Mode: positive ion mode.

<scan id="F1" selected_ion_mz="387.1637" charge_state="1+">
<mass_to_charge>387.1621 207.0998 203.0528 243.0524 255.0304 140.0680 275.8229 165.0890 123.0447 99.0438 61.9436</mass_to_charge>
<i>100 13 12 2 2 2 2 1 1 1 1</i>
<annotation>"C16H28NaO9+ precursor" "C10H16NaO3+ (loss of C6H12O6)" "C6H12NaO6+ (loss of C10H16O3)" "" "" "" "" "C8H14NaO2+" "C7H7O2+" "C5H7O2+" ""</annotation>
</scan>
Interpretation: Likely formula C16H28O9 ([M+Na]+, ion C16H28NaO9+). Retention time: 91 s.

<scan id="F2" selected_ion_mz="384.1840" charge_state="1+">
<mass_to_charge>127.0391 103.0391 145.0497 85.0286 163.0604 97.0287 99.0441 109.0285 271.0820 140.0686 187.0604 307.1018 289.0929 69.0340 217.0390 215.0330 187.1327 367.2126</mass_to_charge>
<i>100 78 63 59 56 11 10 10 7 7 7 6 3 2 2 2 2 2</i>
<annotation>"C6H7O3+" "C4H7O3+" "C6H9O4+" "C4H5O2+" "C6H11O5+" "C5H5O2+" "C5H7O2+" "C6H5O2+" "C12H15O7+ (loss of C3H15NO3)" "" "C8H11O5+ (loss of C7H19NO5)" "C12H19O9+ (loss of C3H11NO)" "" "" "" "" "" ""</annotation>
</scan>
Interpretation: Likely formula C15H26O10 ([M+NH4]+, ion C15H30NO10+). Likely class: Saccharolipids. Retention time: 104 s.
Possible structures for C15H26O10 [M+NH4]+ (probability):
- CC(C)OC1OC(COC(=O)CC(C)(O)CC(=O)O)C(O)C(O)C1O (0.22)
- CC(C)OC1OC(CO)C(OC(=O)CC(C)(O)CC(=O)O)C(O)C1O (0.13)
- something else (0.65)

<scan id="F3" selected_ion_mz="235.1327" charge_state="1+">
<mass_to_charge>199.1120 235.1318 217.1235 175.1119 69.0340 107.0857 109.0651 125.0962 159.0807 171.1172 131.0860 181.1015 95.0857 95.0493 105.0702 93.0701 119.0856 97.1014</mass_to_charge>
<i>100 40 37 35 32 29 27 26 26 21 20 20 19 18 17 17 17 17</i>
<annotation>"C14H15O+ (loss of 2 H2O)" "C14H19O3+ precursor" "C14H17O2+ (loss of H2O)" "C12H15O+ (loss of C2H4O2)" "C4H5O+ (loss of C10H14O2)" "C8H11+ (loss of C6H8O3)" "C7H9O+ (loss of C7H10O2)" "" "C11H11O+ (loss of C3H8O2)" "C13H15+ (loss of CH2O2 + H2O)" "C10H11+ (loss of C4H8O3)" "C14H13+ (loss of 3 H2O)" "C7H11+ (loss of C7H8O3)" "C6H7O+ (loss of C8H12O2)" "C8H9+ (loss of C6H10O3)" "C7H9+ (loss of C7H10O3)" "C9H11+ (loss of C5H8O3)" ""</annotation>
</scan>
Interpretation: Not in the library, but it fragments like Rupestonic acid (C=C(C(=O)O)C1CCC(C)C2CC(=O)C(C)=C2C1) offset by -14.0157 = -CH2. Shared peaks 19, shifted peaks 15. Likely C14H18O3, observed as [M+H]+. The formula is firmer than the structure. Retention time: 127 s.

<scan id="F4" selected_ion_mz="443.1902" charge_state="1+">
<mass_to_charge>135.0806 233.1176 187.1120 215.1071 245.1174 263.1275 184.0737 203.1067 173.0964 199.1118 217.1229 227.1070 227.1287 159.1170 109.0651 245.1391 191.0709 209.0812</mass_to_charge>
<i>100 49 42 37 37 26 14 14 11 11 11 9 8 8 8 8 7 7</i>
<annotation>"" "C14H17O3+" "C13H15O+" "C14H15O2+" "C15H17O3+ (loss of C6H14O7)" "C15H19O4+ (loss of C6H12O6)" "C9H12O4+•" "C13H15O2+" "C12H13O+" "C14H15O+" "C14H17O2+" "C15H15O2+" "C12H19O4+" "C12H15+" "C7H9O+" "C12H21O5+ (loss of C9H10O5)" "C11H11O3+" "C11H13O4+"</annotation>
</scan>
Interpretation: Likely formula C21H30O10 ([M+H]+, ion C21H31O10+). Likely class: Prenol lipids. Retention time: 145 s.
Possible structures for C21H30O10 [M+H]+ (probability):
- CC(C=CC1(O)C(C)=CC(=O)CC1(C)COC1OC(CO)C(O)C(O)C1O)=CC(=O)O (0.08)
- CC(C=CC1(O)C(COC2OC(CO)C(O)C(O)C2O)=CC(=O)CC1(C)C)=CC(=O)O (0.05)
- something else (0.87)

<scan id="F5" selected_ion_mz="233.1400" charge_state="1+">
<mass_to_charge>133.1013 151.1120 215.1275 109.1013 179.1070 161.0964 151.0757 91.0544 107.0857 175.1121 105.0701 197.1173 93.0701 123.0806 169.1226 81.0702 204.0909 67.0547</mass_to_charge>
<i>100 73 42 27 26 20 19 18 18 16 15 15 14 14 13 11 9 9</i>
<annotation>"" "C10H15O+ (loss of CH6O4)" "C11H19O4+ (loss of H2O)" "C8H13+ (loss of C3H8O5)" "C11H15O2+ (loss of 3 H2O)" "C11H13O+ (loss of H8O4)" "" "C7H7+ (loss of C4H14O5)" "C8H11+ (loss of C3H10O5)" "" "C8H9+ (loss of C3H12O5)" "C11H17O3+ (loss of 2 H2O)" "C7H9+ (loss of C4H12O5)" "" "C10H17O2+ (loss of CH2O2 + H2O)" "C6H9+ (loss of C5H12O5)" "" "C5H7+ (loss of C6H14O5)"</annotation>
</scan>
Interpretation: Level 3: related to the [M+H]+ ion of Hydroxysebacic acid, O=C(O)CCCCCCC(O)CC(=O)O, with +CH2 (+14.0157 Da). 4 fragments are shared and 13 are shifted. So [M+H]+ of C11H20O5. Treat the relationship as a lead only. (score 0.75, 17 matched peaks). Retention time: 162 s.

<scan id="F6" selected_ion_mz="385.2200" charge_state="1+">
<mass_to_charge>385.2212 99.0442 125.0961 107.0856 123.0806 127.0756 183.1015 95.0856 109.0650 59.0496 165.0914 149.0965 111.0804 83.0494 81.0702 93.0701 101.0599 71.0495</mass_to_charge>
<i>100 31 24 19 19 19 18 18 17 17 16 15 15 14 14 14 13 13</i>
<annotation>"C20H33O7+ precursor" "C5H7O2+" "" "C8H11+" "" "C7H11O2+" "C10H15O3+" "C7H11+" "C7H9O+" "C3H7O+" "C10H13O2+" "" "C7H11O+" "C5H7O+" "C6H9+" "C7H9+" "C5H9O2+" "C4H7O+"</annotation>
</scan>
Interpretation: Ion formula C20H33O7+; adduct and structure open. This ion alone may not settle the call. Retention time: 200 s.

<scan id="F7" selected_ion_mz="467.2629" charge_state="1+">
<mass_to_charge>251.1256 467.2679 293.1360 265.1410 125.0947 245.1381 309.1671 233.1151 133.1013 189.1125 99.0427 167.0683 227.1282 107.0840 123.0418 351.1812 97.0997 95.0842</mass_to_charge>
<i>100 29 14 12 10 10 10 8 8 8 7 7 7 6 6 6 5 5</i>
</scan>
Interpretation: Not annotated. Retention time: 217 s.

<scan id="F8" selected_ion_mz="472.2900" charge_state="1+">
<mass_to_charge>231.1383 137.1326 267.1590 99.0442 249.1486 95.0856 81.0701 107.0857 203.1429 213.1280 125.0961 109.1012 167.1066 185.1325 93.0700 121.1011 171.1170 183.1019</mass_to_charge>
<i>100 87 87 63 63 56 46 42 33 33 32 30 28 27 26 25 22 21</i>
<annotation>"C15H19O2+" "C10H17+" "C15H23O4+" "C5H7O2+" "C15H21O3+" "C7H11+" "C6H9+" "C8H11+" "C14H19O+" "C15H17O+" "" "C8H13+" "C10H15O2+" "C14H17+" "C7H9+" "" "C13H15+" "C10H15O3+"</annotation>
</scan>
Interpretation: Likely formula C24H38O8 ([M+NH4]+, ion C24H42NO8+). Retention time: 257 s.

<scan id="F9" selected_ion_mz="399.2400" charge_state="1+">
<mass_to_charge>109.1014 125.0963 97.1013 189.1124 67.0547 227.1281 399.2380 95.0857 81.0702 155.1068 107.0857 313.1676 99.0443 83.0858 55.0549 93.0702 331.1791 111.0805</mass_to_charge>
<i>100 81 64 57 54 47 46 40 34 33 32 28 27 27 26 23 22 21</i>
<annotation>"C8H13+" "" "C7H13+" "C9H17O4+" "C5H7+" "C12H19O4+ (loss of C9H16O3)" "C21H35O7+ precursor" "C7H11+" "C6H9+" "C9H15O2+" "C8H11+" "" "C5H7O2+" "C6H11+" "C4H7+" "C7H9+" "" "C7H11O+"</annotation>
</scan>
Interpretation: Ion formula C21H35O7+; adduct and structure open. Retention time: 272 s.

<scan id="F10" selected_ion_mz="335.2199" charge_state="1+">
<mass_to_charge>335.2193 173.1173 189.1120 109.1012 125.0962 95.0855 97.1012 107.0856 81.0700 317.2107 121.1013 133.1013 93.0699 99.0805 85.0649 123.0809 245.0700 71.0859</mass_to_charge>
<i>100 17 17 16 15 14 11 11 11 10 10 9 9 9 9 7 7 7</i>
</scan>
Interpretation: Not annotated. Retention time: 278 s.

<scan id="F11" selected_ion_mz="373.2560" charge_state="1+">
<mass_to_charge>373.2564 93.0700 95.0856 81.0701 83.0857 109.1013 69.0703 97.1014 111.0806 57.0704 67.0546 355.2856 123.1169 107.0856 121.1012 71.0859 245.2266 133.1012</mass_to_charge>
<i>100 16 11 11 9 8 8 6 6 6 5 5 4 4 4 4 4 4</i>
<annotation>"C18H38NaO6+ precursor" "C7H9+" "C7H11+" "C6H9+" "C6H11+" "C8H13+" "C5H9+" "C7H13+" "C7H11O+" "C4H9+" "C5H7+" "" "C9H15+" "C8H11+" "" "C5H11+" "" ""</annotation>
</scan>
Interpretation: Likely formula C18H38O6 ([M+Na]+, ion C18H38NaO6+). Likely class: Organooxygen compounds. This ion alone may not settle the call. Retention time: 286 s.

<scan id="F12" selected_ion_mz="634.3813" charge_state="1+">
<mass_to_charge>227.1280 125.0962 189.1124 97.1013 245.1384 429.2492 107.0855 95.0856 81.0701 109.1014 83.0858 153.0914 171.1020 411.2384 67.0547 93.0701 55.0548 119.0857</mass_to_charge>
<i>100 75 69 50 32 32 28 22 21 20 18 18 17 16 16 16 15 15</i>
<annotation>"C12H19O4+" "" "C9H17O4+" "C7H13+" "C12H21O5+" "C22H37O8+" "C8H11+" "C7H11+" "C6H9+" "C8H13+" "C6H11+" "C9H13O2+" "C9H15O3+" "C22H35O7+" "C5H7+" "C7H9+" "C4H7+" "C9H11+"</annotation>
</scan>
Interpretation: Likely formula C31H52O12 ([M+NH4]+, ion C31H56NO12+). Retention time: 289 s.

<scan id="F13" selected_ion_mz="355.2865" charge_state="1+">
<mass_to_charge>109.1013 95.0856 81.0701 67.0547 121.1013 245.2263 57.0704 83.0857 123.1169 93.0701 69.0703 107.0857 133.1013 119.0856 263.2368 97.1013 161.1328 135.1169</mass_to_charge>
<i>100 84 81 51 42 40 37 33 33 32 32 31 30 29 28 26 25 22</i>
<annotation>"C8H13+" "C7H11+" "C6H9+" "C5H7+" "" "C18H29+ (loss of C3H10O4)" "C4H9+" "C6H11+" "C9H15+" "C7H9+" "C5H9+" "C8H11+" "" "C9H11+" "C18H31O+ (loss of C3H8O3)" "C7H13+" "C12H17+ (loss of C9H22O4)" "C10H15+"</annotation>
</scan>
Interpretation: Ion formula C21H39O4+; adduct and structure open. Retention time: 309 s.

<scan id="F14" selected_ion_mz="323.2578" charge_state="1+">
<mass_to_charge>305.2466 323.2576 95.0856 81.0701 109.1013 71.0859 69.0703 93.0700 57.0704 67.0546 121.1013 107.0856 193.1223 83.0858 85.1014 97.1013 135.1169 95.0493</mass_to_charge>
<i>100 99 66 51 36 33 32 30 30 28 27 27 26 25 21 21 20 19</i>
<annotation>"C20H33O2+ (loss of H2O)" "C20H35O3+ precursor" "C7H11+" "C6H9+" "C8H13+" "C5H11+" "C5H9+" "C7H9+" "C4H9+" "C5H7+" "" "C8H11+" "C12H17O2+ (loss of C8H18O)" "C6H11+" "C6H13+" "C7H13+" "C10H15+ (loss of C10H20O3)" ""</annotation>
</scan>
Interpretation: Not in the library, but it fragments like FA 20:4 offset by +18.0106 = +H2O. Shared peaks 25, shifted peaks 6. That gives C20H35O3+. Treat the relationship as a lead only. Retention time: 316 s.

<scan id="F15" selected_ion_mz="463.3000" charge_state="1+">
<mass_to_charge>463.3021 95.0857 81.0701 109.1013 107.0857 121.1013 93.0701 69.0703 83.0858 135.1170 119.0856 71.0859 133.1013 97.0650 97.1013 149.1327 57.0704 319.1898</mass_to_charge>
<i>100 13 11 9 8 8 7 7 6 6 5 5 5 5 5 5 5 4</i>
<annotation>"C25H44NaO6+ precursor" "C7H11+" "C6H9+" "C8H13+" "C8H11+" "" "C7H9+" "C5H9+" "C6H11+" "C10H15+" "C9H11+" "C5H11+" "" "C6H9O+" "C7H13+" "C11H17+" "C4H9+" "C17H28NaO4+ (loss of C8H16O2)"</annotation>
</scan>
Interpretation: Likely formula C25H44O6 ([M+Na]+, ion C25H44NaO6+). This ion alone may not settle the call. Retention time: 325 s.

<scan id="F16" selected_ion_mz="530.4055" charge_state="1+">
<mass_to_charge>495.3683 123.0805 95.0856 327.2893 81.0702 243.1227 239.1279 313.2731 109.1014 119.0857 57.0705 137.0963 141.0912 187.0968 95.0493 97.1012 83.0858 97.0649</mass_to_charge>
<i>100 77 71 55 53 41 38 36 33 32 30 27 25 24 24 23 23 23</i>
<annotation>"C29H51O6+ (loss of H2O + NH3)" "" "C7H11+" "C20H39O3+" "C6H9+" "C12H19O5+" "C13H19O4+" "C19H37O3+" "C8H13+" "C9H11+" "C4H9+" "C9H13O+" "C8H13O2+" "C9H15O4+" "C6H7O+" "C7H13+" "C6H11+" "C6H9O+"</annotation>
</scan>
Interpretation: Likely formula C29H52O7 ([M+NH4]+, ion C29H56NO7+). Retention time: 349 s.

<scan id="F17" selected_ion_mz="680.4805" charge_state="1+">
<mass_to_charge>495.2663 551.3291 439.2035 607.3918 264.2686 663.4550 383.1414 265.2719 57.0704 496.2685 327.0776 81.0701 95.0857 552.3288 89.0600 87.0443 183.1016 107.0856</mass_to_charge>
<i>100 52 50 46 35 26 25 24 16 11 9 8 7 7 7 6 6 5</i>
<annotation>"C30H40O4P+ (loss of C12H27N)" "C34H48O4P+ (loss of C8H19N)" "C26H32O4P+" "C38H56O4P+ (loss of C4H11N)" "C18H34N+" "C42H64O4P+ (loss of NH3)" "C22H24O4P+" "" "C4H9+" "" "C18H16O4P+" "C6H9+" "C7H11+" "" "" "" "" "C8H11+"</annotation>
</scan>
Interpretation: Ion formula C42H67NO4P+; adduct and structure open. Retention time: 359 s.

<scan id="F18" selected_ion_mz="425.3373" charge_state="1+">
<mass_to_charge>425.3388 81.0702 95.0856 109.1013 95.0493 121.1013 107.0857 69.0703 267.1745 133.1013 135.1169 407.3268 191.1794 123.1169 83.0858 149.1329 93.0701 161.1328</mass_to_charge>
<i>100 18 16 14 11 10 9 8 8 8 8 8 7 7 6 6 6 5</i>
<annotation>"C24H45N2O4+ precursor" "C6H9+" "C7H11+" "C8H13+" "C6H7O+" "" "C8H11+" "C5H9+" "" "" "C10H15+" "C24H43N2O3+ (loss of H2O)" "C14H23+" "C9H15+" "C6H11+" "C11H17+" "C7H9+" "C12H17+"</annotation>
</scan>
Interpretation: Formula C24H44N2O4 ([M+H]+), rings plus double bonds: 4. No structure assigned. Retention time: 361 s.

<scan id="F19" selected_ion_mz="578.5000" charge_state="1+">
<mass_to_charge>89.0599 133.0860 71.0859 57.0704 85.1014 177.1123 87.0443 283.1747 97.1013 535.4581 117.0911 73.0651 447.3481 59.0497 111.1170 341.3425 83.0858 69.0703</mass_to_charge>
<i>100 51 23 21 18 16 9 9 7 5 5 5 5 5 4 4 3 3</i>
<annotation>"" "" "C5H11+" "C4H9+" "C6H13+" "" "C4H7O2+" "C12H27O7+" "C7H13+" "C30H63O7+ (loss of C2H5N)" "C6H13O2+" "C4H9O+" "" "C3H7O+" "C8H15+" "" "" ""</annotation>
</scan>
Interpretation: Ion formula C32H68NO7+; adduct and structure open. This ion alone may not settle the call. Retention time: 375 s.

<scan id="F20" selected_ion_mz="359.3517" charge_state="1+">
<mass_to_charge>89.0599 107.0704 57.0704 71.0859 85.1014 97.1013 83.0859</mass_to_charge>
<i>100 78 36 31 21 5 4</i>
<annotation>"" "C4H11O3+" "C4H9+" "C5H11+" "C6H13+" "C7H13+" "C6H11+"</annotation>
</scan>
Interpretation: Likely formula C22H46O3 ([M+H]+, ion C22H47O3+). Likely class: Organooxygen compounds. Retention time: 378 s.
Possible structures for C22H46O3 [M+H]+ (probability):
- 2-(2-octadecoxyethoxy)ethanol, CCCCCCCCCCCCCCCCCCOCCOCCO (0.30)
- CCCCCCCCCCCCCCOCCOCCOCCCC (in silico) (0.06)
- something else (0.64)

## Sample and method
Source: Homo sapiens
Instrument: Q Exactive
Study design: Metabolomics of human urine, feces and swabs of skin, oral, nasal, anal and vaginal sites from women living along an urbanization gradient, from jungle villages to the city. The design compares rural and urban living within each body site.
Clinical group: healthy
Material: arm skin
Extract: ethanol-water (9:1)
Method: C18 positive ESI, Q Exactive
Data set: Amerindians UrbanizationGradient
Keywords: feces, urine, skin, urban
